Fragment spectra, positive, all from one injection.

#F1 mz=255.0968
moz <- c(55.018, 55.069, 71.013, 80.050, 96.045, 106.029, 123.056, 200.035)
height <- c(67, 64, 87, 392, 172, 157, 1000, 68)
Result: Ion C11H15N2O5+, likely [M]+ of C11H15N2O5; structure open. (p = 0.80). Eluted at 630 s. Collision energy 53.
Annotated peaks: 123.056 = C6H7N2O+; 106.029 = C6H4NO+; 96.045 = C5H6NO+; 80.050 = C5H6N+; 71.013 = C3H3O2+; 55.018 = C3H3O+
Ranked candidates for C11H15N2O5 [M]+: Nicotinamide riboside, NC(=O)c1ccc[n+](C2OC(CO)C(O)C2O)c1: 0.25; not listed: 0.75

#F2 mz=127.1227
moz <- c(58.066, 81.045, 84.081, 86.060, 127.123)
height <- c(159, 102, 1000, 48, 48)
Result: Ion C7H15N2+, likely [M+H]+ of C7H14N2; structure open. (p = 0.72). Eluted at 630 s. Collision energy 53.
Annotated peaks: 127.123 = precursor; 84.081 = C5H10N+ loss of C2H5N; 58.066 = C3H8N+ loss of C4H7N

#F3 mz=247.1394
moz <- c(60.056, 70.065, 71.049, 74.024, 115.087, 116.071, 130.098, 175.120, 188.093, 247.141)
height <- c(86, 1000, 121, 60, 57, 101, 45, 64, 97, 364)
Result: Ion C9H19N4O4+, likely [M+H]+ of C9H18N4O4; structure open. Class: Carboxylic acids and derivatives. (p = 0.89). Eluted at 656 s. Collision energy 53.
Annotated peaks: 247.141 = precursor; 188.093 = C8H14NO4+ loss of CH5N3; 175.120 = C6H15N4O2+ loss of C3H4O2; 130.098 = C5H12N3O+; 116.071 = C5H10NO2+; 115.087 = C5H11N2O+; 74.024 = C2H4NO2+; 71.049 = C4H7O+; 70.065 = C4H8N+
Ranked candidates for C9H18N4O4 [M+H]+: CC(O)C(=O)NC(CCCNC(=N)N)C(=O)O (in silico): 0.19; Octopine, CC(NC(CCCNC(=N)N)C(=O)O)C(=O)O: 0.04; not listed: 0.77

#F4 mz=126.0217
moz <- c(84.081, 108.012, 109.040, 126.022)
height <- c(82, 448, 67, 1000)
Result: The ion is C2H8NO3S+. May be an in-source fragment. (p = 1.00). Eluted at 663 s. Collision energy 53.
Annotated peaks: 126.022 = precursor; 108.012 = C2H6NO2S+ loss of H2O

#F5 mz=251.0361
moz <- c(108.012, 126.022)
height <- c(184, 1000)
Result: The ion is C4H15N2O6S2+. (p = 0.94). Eluted at 669 s. Collision energy 53.
Annotated peaks: 126.022 = C2H8NO3S+; 108.012 = C2H6NO2S+

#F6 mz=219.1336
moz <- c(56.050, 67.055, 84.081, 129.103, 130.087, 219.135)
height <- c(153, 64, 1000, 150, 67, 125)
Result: Ion C9H19N2O4+, likely [M+H]+ of C9H18N2O4; structure open. (p = 0.99). Eluted at 670 s. Collision energy 53.
Annotated peaks: 219.135 = precursor; 130.087 = C6H12NO2+ loss of C3H7NO2; 129.103 = C6H13N2O+ loss of C3H6O3; 84.081 = C5H10N+; 67.055 = C5H7+; 56.050 = C3H6N+

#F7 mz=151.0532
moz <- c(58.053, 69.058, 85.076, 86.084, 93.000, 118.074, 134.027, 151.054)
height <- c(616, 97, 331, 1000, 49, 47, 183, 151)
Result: Ion C4H11N2O2S+, likely [M+H]+ of C4H10N2O2S; structure open. (p = 0.97). Eluted at 673 s. Collision energy 53.
Annotated peaks: 151.054 = precursor; 134.027 = C4H8NO2S+ loss of NH3; 93.000 = C2H5O2S+ loss of C2H6N2; 85.076 = C4H9N2+ loss of H2O2S

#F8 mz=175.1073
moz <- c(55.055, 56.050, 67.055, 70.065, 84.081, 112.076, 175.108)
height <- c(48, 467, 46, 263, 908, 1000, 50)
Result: The ion is C7H15N2O3+. (p = 0.99). Eluted at 673 s. Collision energy 53.
Annotated peaks: 175.108 = precursor; 112.076 = C6H10NO+ loss of CH5NO2; 84.081 = C5H10N+ loss of C2H5NO3; 70.065 = C4H8N+; 67.055 = C5H7+; 56.050 = C3H6N+; 55.055 = C4H7+
Ranked candidates for C7H14N2O3 [M+H]+: N-epsilon-Formyl-L-lysine, NC(CCCCNC=O)C(=O)O: 0.27; not listed: 0.73

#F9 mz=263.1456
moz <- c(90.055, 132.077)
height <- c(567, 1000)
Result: The ion is C8H19N6O4+. (p = 1.00). Eluted at 682 s. Collision energy 53.
Annotated peaks: 132.077 = C4H10N3O2+; 90.055 = C3H8NO2+

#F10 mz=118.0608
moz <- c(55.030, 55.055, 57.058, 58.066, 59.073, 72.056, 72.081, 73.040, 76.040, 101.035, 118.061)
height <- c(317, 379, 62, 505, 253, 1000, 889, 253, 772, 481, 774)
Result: Ion C3H8N3O2+, likely [M+H]+ of C3H7N3O2; structure open. (p = 0.98). Eluted at 702 s. Collision energy 53.
Annotated peaks: 118.061 = precursor; 101.035 = C3H5N2O2+ loss of NH3; 76.040 = C2H6NO2+ loss of CH2N2; 73.040 = C2H5N2O+ loss of CH3NO; 55.030 = C2H3N2+ loss of CH5NO2

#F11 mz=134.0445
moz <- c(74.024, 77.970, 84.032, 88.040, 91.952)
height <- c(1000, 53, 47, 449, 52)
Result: C4H7NO4, seen as [M+H]+; assigned to Aspartic acid, NC(CC(=O)O)C(=O)O. (p = 0.96). Eluted at 737 s. Collision energy 53.
Annotated peaks: 88.040 = C3H6NO2+ loss of CH2O2; 74.024 = C2H4NO2+ loss of C2H4O2
Ranked candidates for C4H7NO4 [M+H]+: Aspartic acid, NC(CC(=O)O)C(=O)O: 0.96; not listed: 0.04

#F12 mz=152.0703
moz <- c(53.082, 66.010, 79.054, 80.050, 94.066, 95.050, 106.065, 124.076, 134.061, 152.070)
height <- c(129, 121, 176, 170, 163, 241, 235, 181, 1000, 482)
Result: Ion C8H10NO2+, likely [M+H]+ of C8H9NO2; structure open. (p = 0.95). Eluted at 794 s. Collision energy 53.
Annotated peaks: 152.070 = precursor; 134.061 = C8H8NO+ loss of H2O; 124.076 = C7H10NO+ loss of CO; 106.065 = C7H8N+ loss of CH2O2; 95.050 = C6H7O+ loss of C2H3NO; 94.066 = C6H8N+ loss of C2H2O2; 80.050 = C5H6N+ loss of C3H4O2; 79.054 = C6H7+ loss of C2H3NO2; 66.010 = C4H2O+•

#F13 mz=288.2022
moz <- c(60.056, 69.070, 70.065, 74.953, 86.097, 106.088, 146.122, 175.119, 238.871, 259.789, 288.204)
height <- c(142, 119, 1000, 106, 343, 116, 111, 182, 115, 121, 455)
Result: Ion C12H26N5O3+, likely [M+H]+ of C12H25N5O3; structure open. Class: Carboxylic acids and derivatives. (p = 0.96). Eluted at 930 s. Collision energy 53.
Annotated peaks: 288.204 = precursor; 175.119 = C6H15N4O2+; 86.097 = C5H12N+; 70.065 = C4H8N+; 69.070 = C5H9+

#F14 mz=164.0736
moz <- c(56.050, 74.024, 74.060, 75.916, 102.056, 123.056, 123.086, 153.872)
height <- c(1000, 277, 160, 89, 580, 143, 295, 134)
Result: The ion is C6H14NO2S+. Class: Carboxylic acids and derivatives. (p = 1.00). Eluted at 1035 s. Collision energy 53.
Annotated peaks: 102.056 = C4H8NO2+ loss of C2H6S; 74.060 = C3H8NO+ loss of C3H6OS; 74.024 = C2H4NO2+ loss of C4H10S; 56.050 = C3H6N+

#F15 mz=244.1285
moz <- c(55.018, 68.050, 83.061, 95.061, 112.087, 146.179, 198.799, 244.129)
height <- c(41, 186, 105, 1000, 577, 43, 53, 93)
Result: Ion C10H18N3O4+, likely [M+H]+ of C10H17N3O4; structure open. (p = 0.99). Eluted at 1041 s. Collision energy 53.
Annotated peaks: 244.129 = precursor; 112.087 = C5H10N3+; 95.061 = C5H7N2+; 83.061 = C4H7N2+; 68.050 = C4H6N+; 55.018 = C3H3O+

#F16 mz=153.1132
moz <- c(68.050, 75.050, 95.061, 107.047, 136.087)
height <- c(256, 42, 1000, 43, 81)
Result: The ion is C7H13N4+. (p = 1.00). Eluted at 1048 s. Collision energy 53.
Annotated peaks: 136.087 = C7H10N3+ loss of NH3; 95.061 = C5H7N2+ loss of C2H6N2; 68.050 = C4H6N+ loss of C3H7N3

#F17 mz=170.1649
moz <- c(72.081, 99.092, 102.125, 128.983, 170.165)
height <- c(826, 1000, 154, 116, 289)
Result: The ion is C9H20N3+. (p = 0.99). Eluted at 1065 s. Collision energy 53.
Annotated peaks: 170.165 = precursor; 99.092 = C5H11N2+ loss of C4H9N; 72.081 = C4H10N+ loss of C5H10N2

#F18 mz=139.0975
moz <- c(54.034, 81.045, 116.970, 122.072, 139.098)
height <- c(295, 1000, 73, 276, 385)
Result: The ion is C6H11N4+. (p = 1.00). Eluted at 1088 s. Collision energy 53.
Annotated peaks: 139.098 = precursor; 122.072 = C6H8N3+ loss of NH3; 81.045 = C4H5N2+ loss of C2H6N2; 54.034 = C3H4N+ loss of C3H7N3

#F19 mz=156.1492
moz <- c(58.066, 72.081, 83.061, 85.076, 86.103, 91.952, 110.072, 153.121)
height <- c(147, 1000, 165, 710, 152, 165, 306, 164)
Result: Ion C8H18N3+, likely [M+H]+ of C8H17N3; structure open. (p = 0.91). Eluted at 1121 s. Collision energy 53.
Annotated peaks: 85.076 = C4H9N2+ loss of C4H9N; 83.061 = C4H7N2+ loss of C4H11N; 72.081 = C4H10N+ loss of C4H8N2; 58.066 = C3H8N+ loss of C5H10N2

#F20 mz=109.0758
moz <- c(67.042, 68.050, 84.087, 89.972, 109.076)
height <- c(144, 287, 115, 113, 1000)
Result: The ion is C6H9N2+. (p = 0.99). Eluted at 1131 s. Collision energy 53.
Annotated peaks: 109.076 = precursor; 68.050 = C4H6N+ loss of C2H3N

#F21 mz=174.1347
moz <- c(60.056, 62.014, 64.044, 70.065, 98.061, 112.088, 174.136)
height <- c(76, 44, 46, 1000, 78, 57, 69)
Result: Ion C6H16N5O+, likely [M+H]+ of C6H15N5O; structure open. (p = 0.98). Eluted at 1325 s. Collision energy 53.
Annotated peaks: 174.136 = precursor; 112.088 = C5H10N3+ loss of CH6N2O; 70.065 = C4H8N+
Ranked candidates for C6H15N5O [M+H]+: 2-amino-5-carbamimidamidopentanimidic acid, N=C(N)NCCCC(N)C(N)=O: 0.25; not listed: 0.75

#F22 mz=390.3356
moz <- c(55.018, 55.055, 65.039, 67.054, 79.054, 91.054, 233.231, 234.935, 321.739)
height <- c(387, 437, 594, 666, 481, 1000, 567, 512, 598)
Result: The ion is C25H44NO2+. (p = 0.98). Eluted at 1974 s. Collision energy 53.
Annotated peaks: 91.054 = C7H7+; 79.054 = C6H7+; 67.054 = C5H7+; 65.039 = C5H5+; 55.055 = C4H7+; 55.018 = C3H3O+

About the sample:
Organism: Rattus norvegicus
Mass spectrometer: Thermo Q Exactive Orbitrap
Preparation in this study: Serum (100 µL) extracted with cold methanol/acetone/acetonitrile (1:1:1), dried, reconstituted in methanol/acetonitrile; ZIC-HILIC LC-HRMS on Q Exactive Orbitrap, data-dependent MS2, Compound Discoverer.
Time: 3 weeks treatment
Health: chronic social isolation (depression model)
Material: serum
Treatment: vehicle (saline)
Sample metadata: group: Chronic social isolation
Dataset: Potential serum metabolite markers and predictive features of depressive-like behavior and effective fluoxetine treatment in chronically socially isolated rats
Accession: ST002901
